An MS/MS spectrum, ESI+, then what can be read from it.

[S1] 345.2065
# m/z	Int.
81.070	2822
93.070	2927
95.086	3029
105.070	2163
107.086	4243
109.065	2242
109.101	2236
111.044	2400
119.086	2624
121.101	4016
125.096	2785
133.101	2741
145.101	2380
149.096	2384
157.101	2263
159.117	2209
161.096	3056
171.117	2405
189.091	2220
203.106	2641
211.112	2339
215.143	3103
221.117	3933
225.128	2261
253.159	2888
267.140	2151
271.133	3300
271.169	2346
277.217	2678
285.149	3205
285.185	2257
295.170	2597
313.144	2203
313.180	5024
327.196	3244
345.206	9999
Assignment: Ion formula C21H29O4+; adduct and structure open. Retention time: 567 s.
Fragment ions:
  81.070: C6H9+
  93.070: C7H9+
  95.086: C7H11+
  105.070: C8H9+
  107.086: C8H11+
  109.065: C7H9O+
  109.101: C8H13+
  111.044: C6H7O2+
  119.086: C9H11+
  121.101: C9H13+
  125.096: C8H13O+
  133.101: C10H13+
  145.101: C11H13+
  149.096: C10H13O+ (C11H16O3 lost)
  157.101: C12H13+ (C9H16O4 lost)
  159.117: C12H15+ (C9H14O4 lost)
  161.096: C11H13O+ (C10H16O3 lost)
  171.117: C13H15+ (C8H14O4 lost)
  189.091: C12H13O2+ (C9H16O2 lost)
  203.106: C13H15O2+ (C8H14O2 lost)
  211.112: C15H15O+ (C6H14O3 lost)
  215.143: C15H19O+ (C6H10O3 lost)
  221.117: C13H17O3+ (C8H12O lost)
  225.128: C16H17O+ (C5H12O3 lost)
  253.159: C18H21O+ (C3H8O3 lost)
  271.133: C17H19O3+ (C4H10O lost)
  271.169: C18H23O2+ (C3H6O2 lost)
  285.149: C18H21O3+ (C3H8O lost)
  285.185: C19H25O2+ (C2H4O2 lost)
  295.170: C20H23O2+ (CH6O2 lost)
  313.180: C20H25O3+ (CH4O lost)
  327.196: C21H27O3+ (H2O lost)
  345.206: precursor

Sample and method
Source given for the study: Ocean Environmental Samples
Instrument: Q Exactive
Study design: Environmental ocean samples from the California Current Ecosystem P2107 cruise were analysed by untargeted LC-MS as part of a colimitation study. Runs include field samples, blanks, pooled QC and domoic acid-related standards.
Method: Q Exactive
Data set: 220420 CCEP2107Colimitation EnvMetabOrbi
